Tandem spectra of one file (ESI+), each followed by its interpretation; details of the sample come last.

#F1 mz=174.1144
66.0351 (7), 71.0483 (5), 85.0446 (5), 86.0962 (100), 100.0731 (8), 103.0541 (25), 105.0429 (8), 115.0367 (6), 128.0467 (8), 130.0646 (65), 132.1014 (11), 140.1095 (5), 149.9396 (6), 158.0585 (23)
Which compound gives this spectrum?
Ion C8H16NO3+, likely [M+H]+ of C8H15NO3; structure open. Class: Carboxylic acids and derivatives. Confidence 0.92. RT = 1.9 min.
Fragment ions: m/z 71.0483 C4H7O+ loss of C4H9NO2 | m/z 86.0962 C5H12N+ loss of C3H4O3 | m/z 103.0541 C8H7+ loss of H9NO3 | m/z 132.1014 C6H14NO2+ loss of C2H2O
Possible structures for C8H15NO3 [M+H]+ (probability): N-acetyl-l-leucine, CC(=O)NC(CC(C)C)C(=O)O 0.32 | N-Acetyl-allo-isoleucine, CCC(C)C(NC(C)=O)C(=O)O 0.09 | N-acetyl-d-norleucine, CCCCC(NC(C)=O)C(=O)O 0.06 | other 0.53

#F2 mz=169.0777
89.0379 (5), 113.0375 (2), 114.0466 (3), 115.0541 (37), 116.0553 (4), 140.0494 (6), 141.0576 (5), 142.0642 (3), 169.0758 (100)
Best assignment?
Putatively Norharman (C11H8N2, [M+H]+): c1ccc2c(c1)[nH]c1cnccc12. RT = 2.0 min.
Fragment ions: m/z 113.0375 C9H5+ loss of C2H4N2 | m/z 115.0541 C9H7+ loss of C2H2N2 | m/z 140.0494 C10H6N+ loss of CH3N | m/z 141.0576 C10H7N+• | m/z 142.0642 C10H8N+ loss of HCN | m/z 169.0758 C11H9N2+ (precursor)

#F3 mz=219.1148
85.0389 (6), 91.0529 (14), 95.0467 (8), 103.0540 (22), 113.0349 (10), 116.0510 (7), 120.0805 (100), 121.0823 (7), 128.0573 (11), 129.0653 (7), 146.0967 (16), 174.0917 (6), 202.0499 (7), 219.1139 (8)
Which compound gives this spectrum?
Ion C12H15N2O2+, likely [M+H]+ of C12H14N2O2; structure open. Class: Carboxylic acids and derivatives. Confidence 0.94. RT = 2.0 min.
Fragment ions: m/z 85.0389 C3H5N2O+ loss of C9H10O | m/z 91.0529 C7H7+ loss of C5H8N2O2 | m/z 103.0540 C8H7+ loss of C4H8N2O2 | m/z 113.0349 C4H5N2O2+ loss of C8H10 | m/z 120.0805 C8H10N+ loss of C4H5NO2 | m/z 129.0653 C5H9N2O2+ loss of C7H6 | m/z 146.0967 C10H12N+ loss of C2H3NO2 | m/z 174.0917 C11H12NO+ loss of CH3NO | m/z 219.1139 C12H15N2O2+ (precursor)
Possible structures for C12H14N2O2 [M+H]+ (probability): Cyclo(L-Phe-Ala), CC1NC(=O)C(Cc2ccccc2)NC1=O 0.45 | other 0.55

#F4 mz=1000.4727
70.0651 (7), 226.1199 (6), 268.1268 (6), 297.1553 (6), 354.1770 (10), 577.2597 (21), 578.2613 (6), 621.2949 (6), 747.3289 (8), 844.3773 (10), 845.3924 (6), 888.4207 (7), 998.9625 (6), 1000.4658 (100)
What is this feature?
Unassigned. RT = 2.1 min

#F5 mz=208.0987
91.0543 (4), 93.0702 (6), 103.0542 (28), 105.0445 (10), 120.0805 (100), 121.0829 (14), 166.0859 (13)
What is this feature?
[M+H]+ of N-acetylphenylalanine (C11H13NO3); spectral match. CC(=O)NC(Cc1ccccc1)C(=O)O Regioisomers cannot be ruled out by MS2. RT = 2.2 min.
Fragment ions: m/z 91.0543 C7H7+ benzyl/tropylium | m/z 93.0702 C7H9+ loss of C4H5NO3 | m/z 103.0542 C8H7+ loss of C3H7NO3 | m/z 120.0805 C8H10N+ phenylalanine immonium | m/z 166.0859 C9H12NO2+ loss of C2H2O

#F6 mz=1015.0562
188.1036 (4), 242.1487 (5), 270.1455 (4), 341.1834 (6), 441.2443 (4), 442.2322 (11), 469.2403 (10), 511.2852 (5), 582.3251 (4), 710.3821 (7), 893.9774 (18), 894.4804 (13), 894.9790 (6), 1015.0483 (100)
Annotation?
Not annotated. RT = 2.5 min

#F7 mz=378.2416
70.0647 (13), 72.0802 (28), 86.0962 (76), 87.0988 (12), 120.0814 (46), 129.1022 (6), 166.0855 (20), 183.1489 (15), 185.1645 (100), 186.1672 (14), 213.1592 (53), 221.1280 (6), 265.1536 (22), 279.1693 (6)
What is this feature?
Ion C20H32N3O4+, likely [M+H]+ of C20H31N3O4; structure open. Class: Polypeptides. Confidence 0.95. RT = 2.5 min.
Fragment ions: m/z 70.0647 C4H8N+ | m/z 72.0802 C4H10N+ | m/z 86.0962 C5H12N+ | m/z 129.1022 C6H13N2O+ | m/z 166.0855 C9H12NO2+ | m/z 183.1489 C10H19N2O+ loss of C10H13NO3 | m/z 185.1645 C10H21N2O+ loss of C10H11NO3 | m/z 213.1592 C11H21N2O2+ loss of C9H11NO2 | m/z 221.1280 C12H17N2O2+ loss of C8H15NO2 | m/z 265.1536 C14H21N2O3+ loss of C6H11NO | m/z 279.1693 C15H23N2O3+ loss of C5H9NO
Possible structures for C20H31N3O4 [M+H]+ (probability): Ile-Val-Phe, CCC(C)C(N)C(=O)NC(C(=O)NC(Cc1ccccc1)C(=O)O)C(C)C 0.44 | Leu-Val-Phe, CC(C)CC(N)C(=O)NC(C(=O)NC(Cc1ccccc1)C(=O)O)C(C)C 0.04 | Val-Ile-Phe, CCC(C)C(NC(=O)C(N)C(C)C)C(=O)NC(Cc1ccccc1)C(=O)O 0.03 | other 0.49

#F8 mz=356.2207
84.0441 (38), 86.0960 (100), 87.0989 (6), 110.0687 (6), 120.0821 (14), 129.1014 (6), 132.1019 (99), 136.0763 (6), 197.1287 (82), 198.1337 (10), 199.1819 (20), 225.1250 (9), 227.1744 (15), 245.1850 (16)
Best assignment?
The ion is C17H30N3O5+. Confidence 1.00. RT = 2.8 min.
Fragment ions: m/z 84.0441 C4H6NO+ | m/z 86.0960 C5H12N+ | m/z 129.1014 C6H13N2O+ | m/z 132.1019 C6H14NO2+ | m/z 197.1287 C10H17N2O2+ loss of C7H13NO3 | m/z 227.1744 C12H23N2O2+ loss of C5H7NO3 | m/z 245.1850 C12H25N2O3+ loss of C5H5NO2

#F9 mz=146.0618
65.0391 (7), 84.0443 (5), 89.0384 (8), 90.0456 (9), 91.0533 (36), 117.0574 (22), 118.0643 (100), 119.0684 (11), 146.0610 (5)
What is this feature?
The ion is C9H8NO+. Confidence 1.00. RT = 3.1 min.
Fragment ions: m/z 65.0391 C5H5+ loss of C4H3NO | m/z 89.0384 C7H5+ loss of C2H3NO | m/z 91.0533 C7H7+ loss of C2HNO | m/z 117.0574 C8H7N+• | m/z 118.0643 C8H8N+ loss of CO | m/z 146.0610 C9H8NO+ (precursor)

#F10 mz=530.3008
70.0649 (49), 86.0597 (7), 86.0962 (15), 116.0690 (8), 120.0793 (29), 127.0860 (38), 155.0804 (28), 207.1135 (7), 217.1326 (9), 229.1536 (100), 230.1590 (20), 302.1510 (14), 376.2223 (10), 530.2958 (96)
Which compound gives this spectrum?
Ion C27H40N5O6+, likely [M+H]+ of C27H39N5O6; structure open. Class: Polypeptides. Confidence 0.95. RT = 3.1 min.
Fragment ions: m/z 70.0649 C4H8N+ | m/z 86.0597 C4H8NO+ | m/z 86.0962 C5H12N+ | m/z 120.0793 C8H10N+ | m/z 127.0860 C6H11N2O+ | m/z 155.0804 C7H11N2O2+ | m/z 217.1326 C13H17N2O+ | m/z 229.1536 C11H21N2O3+ | m/z 302.1510 C18H22O4+• | m/z 376.2223 C20H30N3O4+ loss of C7H10N2O2 | m/z 530.2958 C27H40N5O6+ (precursor)
Possible structures for C27H39N5O6 [M+H]+ (probability): CCC(C)C(NC(=O)C1CCCN1C(=O)C(Cc1ccccc1)NC(=O)C1CCCN1C(=O)CN)C(=O)O 0.49 | CC(C)CC(NC(=O)C1CCCN1C(=O)C(Cc1ccccc1)NC(=O)C1CCCN1C(=O)CN)C(=O)O 0.21 | other 0.30

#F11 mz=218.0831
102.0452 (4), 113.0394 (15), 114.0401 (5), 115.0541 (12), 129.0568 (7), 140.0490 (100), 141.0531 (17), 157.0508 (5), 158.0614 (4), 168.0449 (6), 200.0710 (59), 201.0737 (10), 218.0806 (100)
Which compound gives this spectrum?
Ion C12H12NO3+, likely [M+H]+ of C12H11NO3; structure open. Confidence 0.98. RT = 3.7 min.
Fragment ions: m/z 115.0541 C9H7+ loss of C3H5NO3 | m/z 140.0490 C10H6N+ loss of C2H6O3 | m/z 168.0449 C11H6NO+ loss of CH6O2 | m/z 200.0710 C12H10NO2+ loss of H2O | m/z 218.0806 C12H12NO3+ (precursor)

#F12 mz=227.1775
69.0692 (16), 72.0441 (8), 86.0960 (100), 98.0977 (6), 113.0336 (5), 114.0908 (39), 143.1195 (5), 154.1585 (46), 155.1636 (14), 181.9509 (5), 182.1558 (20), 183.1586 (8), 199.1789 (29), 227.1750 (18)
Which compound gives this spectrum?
Ion C12H23N2O2+, likely [M+H]+ of C12H22N2O2; structure open. Class: Carboxylic acids and derivatives. Confidence 0.96. RT = 3.8 min.
Fragment ions: m/z 69.0692 C5H9+ loss of C7H14N2O2 | m/z 72.0441 C3H6NO+ loss of C9H17NO | m/z 86.0960 C5H12N+ loss of C7H11NO2 | m/z 113.0336 C4H5N2O2+ loss of C8H18 | m/z 114.0908 C6H12NO+ loss of C6H11NO | m/z 154.1585 C10H20N+ loss of C2H3NO2 | m/z 199.1789 C11H23N2O+ loss of CO | m/z 227.1750 C12H23N2O2+ (precursor)
Possible structures for C12H22N2O2 [M+H]+ (probability): Cyclo(L-leucyl-leucyl), CC(C)CC1NC(=O)C(CC(C)C)NC1=O 0.51 | Cyclo-(Leu-Ile), CCC(C)C1N=C(O)C(CC(C)C)N=C1O 0.04 | other 0.45

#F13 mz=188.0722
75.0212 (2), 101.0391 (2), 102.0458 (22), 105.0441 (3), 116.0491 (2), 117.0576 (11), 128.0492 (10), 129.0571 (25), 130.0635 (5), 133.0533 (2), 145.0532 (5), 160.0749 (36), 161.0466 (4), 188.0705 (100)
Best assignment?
The ion is C11H10NO2+. Confidence 1.00. RT = 4.9 min.
Fragment ions: m/z 101.0391 C8H5+ loss of C3H5NO2 | m/z 102.0458 C8H6+• | m/z 116.0491 C8H6N+ loss of C3H4O2 | m/z 117.0576 C8H7N+• | m/z 128.0492 C9H6N+ loss of C2H4O2 | m/z 129.0571 C9H7N+• | m/z 130.0635 C9H8N+ loss of C2H2O2 | m/z 160.0749 C10H10NO+ loss of CO | m/z 161.0466 C9H7NO2+• | m/z 188.0705 C11H10NO2+ (precursor)

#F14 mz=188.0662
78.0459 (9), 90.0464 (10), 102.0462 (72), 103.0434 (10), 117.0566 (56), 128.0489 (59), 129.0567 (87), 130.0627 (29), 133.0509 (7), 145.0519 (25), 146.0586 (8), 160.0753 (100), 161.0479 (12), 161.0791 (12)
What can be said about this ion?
Unknown. RT = 5.1 min

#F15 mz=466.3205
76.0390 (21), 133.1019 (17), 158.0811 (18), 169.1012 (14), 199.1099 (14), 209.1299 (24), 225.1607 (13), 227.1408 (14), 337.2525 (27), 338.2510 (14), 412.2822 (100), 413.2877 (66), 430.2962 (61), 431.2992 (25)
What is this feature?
[M+H]+ of C26H43NO6: glycocholic acid, CC(CCC(=O)NCC(=O)O)C1CCC2C3C(O)CC4CC(O)CCC4(C)C3CC(O)C12C, or an isomer much like it. Class: Steroids and steroid derivatives. Confidence 0.93. RT = 5.8 min.
Fragment ions: m/z 76.0390 C2H6NO2+ | m/z 158.0811 C7H12NO3+ | m/z 169.1012 C13H13+ | m/z 199.1099 C14H15O+ | m/z 227.1408 C16H19O+ | m/z 337.2525 C24H33O+ loss of C2H11NO5 | m/z 338.2510 C16H36NO6+ loss of C10H8 | m/z 412.2822 C26H38NO3+ loss of 3 H2O | m/z 413.2877 C23H41O6+ loss of C3H3N | m/z 430.2962 C26H40NO4+ loss of 2 H2O
Possible structures for C26H43NO6 [M+H]+ (probability): glycocholic acid, CC(CCC(=O)NCC(=O)O)C1CCC2C3C(O)CC4CC(O)CCC4(C)C3CC(O)C12C 0.48 | CC(CCC(=O)NCC(=O)O)C1CCC2C3(O)CCC4CC(O)CCC4(C)C3CC(O)C12C 0.07 | glycohyocholic acid, CC(CCC(=O)NCC(=O)O)C1CCC2C3C(O)C(O)C4CC(O)CCC4(C)C3CCC12C 0.04 | other 0.41

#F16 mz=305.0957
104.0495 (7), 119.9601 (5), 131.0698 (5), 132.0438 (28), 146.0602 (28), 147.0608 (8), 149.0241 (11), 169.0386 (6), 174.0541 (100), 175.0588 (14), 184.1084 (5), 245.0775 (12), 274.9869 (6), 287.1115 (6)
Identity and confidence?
Unknown. RT = 6.1 min

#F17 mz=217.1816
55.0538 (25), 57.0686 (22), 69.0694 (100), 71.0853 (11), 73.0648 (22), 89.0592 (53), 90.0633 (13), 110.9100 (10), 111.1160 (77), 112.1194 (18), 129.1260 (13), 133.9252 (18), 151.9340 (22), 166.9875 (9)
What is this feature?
The ion is C12H25O3+. Confidence 0.90. RT = 6.9 min.
Fragment ions: m/z 55.0538 C4H7+ loss of C8H18O3 | m/z 57.0686 C4H9+ loss of C8H16O3 | m/z 69.0694 C5H9+ loss of C7H16O3 | m/z 71.0853 C5H11+ loss of C7H14O3 | m/z 73.0648 C4H9O+ loss of C8H16O2 | m/z 111.1160 C8H15+ loss of C4H10O3 | m/z 129.1260 C8H17O+ loss of C4H8O2
Possible structures for C12H24O3 [M+H]+ (probability): CC(C)C(=O)OCC(C)(C)C(O)C(C)C 0.22 | other 0.78

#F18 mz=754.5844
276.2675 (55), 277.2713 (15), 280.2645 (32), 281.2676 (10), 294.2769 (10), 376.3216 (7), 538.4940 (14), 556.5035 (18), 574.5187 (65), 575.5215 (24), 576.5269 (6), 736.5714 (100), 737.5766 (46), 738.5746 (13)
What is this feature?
Ion C43H80NO9+, likely [M+H]+ of C43H79NO9; structure open. Confidence 0.99. RT = 9.6 min.
Fragment ions: m/z 276.2675 C19H34N+ | m/z 294.2769 C19H36NO+ | m/z 376.3216 C24H42NO2+ | m/z 574.5187 C37H68NO3+ loss of C6H12O6 | m/z 736.5714 C43H78NO8+ loss of H2O

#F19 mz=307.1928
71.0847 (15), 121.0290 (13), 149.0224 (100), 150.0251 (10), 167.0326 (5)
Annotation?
Ion C18H27O4+, likely [M+H]+ of C18H26O4; structure open. Class: Benzene and substituted derivatives. Confidence 0.99. RT = 9.8 min.
Fragment ions: m/z 71.0847 C5H11+ | m/z 121.0290 C7H5O2+ loss of C11H22O2 | m/z 149.0224 C8H5O3+ loss of C10H22O | m/z 167.0326 C8H7O4+ loss of C10H20
Possible structures for C18H26O4 [M+H]+ (probability): Dipentyl phthalate, CCCCCOC(=O)c1ccccc1C(=O)OCCCCC 0.29 | other 0.71

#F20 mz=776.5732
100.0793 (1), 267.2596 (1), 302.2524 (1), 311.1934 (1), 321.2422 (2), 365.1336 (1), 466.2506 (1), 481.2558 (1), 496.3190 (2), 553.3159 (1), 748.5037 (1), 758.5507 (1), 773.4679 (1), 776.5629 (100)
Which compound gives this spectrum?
Unknown. RT = 9.9 min

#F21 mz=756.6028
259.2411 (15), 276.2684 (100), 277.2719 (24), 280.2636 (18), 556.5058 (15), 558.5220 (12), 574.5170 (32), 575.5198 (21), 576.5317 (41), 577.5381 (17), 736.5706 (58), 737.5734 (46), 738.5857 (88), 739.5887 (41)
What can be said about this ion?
Ion C43H82NO9+, likely [M+H]+ of C43H81NO9; structure open. Class: Sphingolipids. Confidence 0.94. RT = 10.0 min.
Fragment ions: m/z 259.2411 C19H31+ | m/z 276.2684 C19H34N+ | m/z 280.2636 C18H34NO+ | m/z 558.5220 C37H68NO2+ loss of C6H14O7 | m/z 574.5170 C37H68NO3+ loss of C6H14O6 | m/z 576.5317 C37H70NO3+ loss of C6H12O6 | m/z 737.5734 C43H79NO8+• | m/z 738.5857 C43H80NO8+ loss of H2O

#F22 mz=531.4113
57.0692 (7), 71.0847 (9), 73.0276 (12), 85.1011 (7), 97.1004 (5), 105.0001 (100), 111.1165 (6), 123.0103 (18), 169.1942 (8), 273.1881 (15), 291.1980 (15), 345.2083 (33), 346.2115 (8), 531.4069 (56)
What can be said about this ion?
C30H58O5S, [M+H]+, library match (level 2). SMILES CCCCCCCCCCCCOC(=O)CCSCCC(=O)OCCCCCCC(O)CCCCC Branching and double-bond position are not determined by this spectrum. RT = 10.1 min.
Fragment ions: m/z 71.0847 C5H11+ | m/z 73.0276 C3H5O2+ | m/z 85.1011 C6H13+ | m/z 97.1004 C7H13+ | m/z 105.0001 C3H5O2S+ | m/z 111.1165 C8H15+ | m/z 123.0103 C3H7O3S+ | m/z 169.1942 C12H25+ | m/z 273.1881 C15H29O2S+ | m/z 291.1980 C15H31O3S+ | m/z 345.2083 C18H33O4S+ loss of C12H26O | m/z 531.4069 C30H59O5S+ (precursor)

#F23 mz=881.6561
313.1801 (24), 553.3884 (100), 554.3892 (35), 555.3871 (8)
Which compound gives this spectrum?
Unassigned. RT = 10.2 min

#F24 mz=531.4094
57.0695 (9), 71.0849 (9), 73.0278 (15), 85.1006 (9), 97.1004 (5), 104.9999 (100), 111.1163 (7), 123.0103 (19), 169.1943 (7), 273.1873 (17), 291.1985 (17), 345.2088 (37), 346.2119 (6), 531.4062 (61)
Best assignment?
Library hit: C(O)(CCCCC)CCCCCCOC(=O)CCSCCC(=O)OCCCCCCCCCCCC; C30H58O5S; [M+H]+. Chain isomers are possible. RT = 10.5 min.
Fragment ions: m/z 71.0849 C5H11+ | m/z 73.0278 C3H5O2+ | m/z 85.1006 C6H13+ | m/z 97.1004 C7H13+ | m/z 104.9999 C3H5O2S+ | m/z 111.1163 C8H15+ | m/z 123.0103 C3H7O3S+ | m/z 169.1943 C12H25+ | m/z 273.1873 C15H29O2S+ | m/z 291.1985 C15H31O3S+ | m/z 345.2088 C18H33O4S+ loss of C12H26O | m/z 531.4062 C30H59O5S+ (precursor)

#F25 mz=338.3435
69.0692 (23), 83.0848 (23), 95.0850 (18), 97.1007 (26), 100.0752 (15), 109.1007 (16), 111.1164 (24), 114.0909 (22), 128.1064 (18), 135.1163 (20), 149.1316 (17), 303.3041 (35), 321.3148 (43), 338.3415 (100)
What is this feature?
C22H43NO, seen as [M+H]+: FA 22:1 amide. The chain is known only by its carbons and double bonds. (fatty acid amide). RT = 10.8 min.
Fragment ions: m/z 69.0692 C5H9+ | m/z 83.0848 C6H11+ | m/z 95.0850 C7H11+ | m/z 97.1007 C7H13+ | m/z 100.0752 C5H10NO+ | m/z 109.1007 C8H13+ | m/z 111.1164 C8H15+ | m/z 114.0909 C6H12NO+ | m/z 128.1064 C7H14NO+ | m/z 135.1163 C10H15+ | m/z 149.1316 C11H17+ loss of C11H27NO | m/z 303.3041 C22H39+ loss of H2O + NH3 | m/z 321.3148 C22H41O+ loss of NH3 | m/z 338.3415 C22H44NO+ (precursor)

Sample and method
Instrument: Xevo G2 Q-Tof
Study design: Saprobic Stachybotrys fungi isolated from semi-arid regions of Brazil were cultured with different additives, likely to induce spirolactam/spirolactone metabolites. Each treatment has a matching blank (medium) sample.
Sample: run type: medium control
Data set: Stachybotrys at
Tags: spirolactans
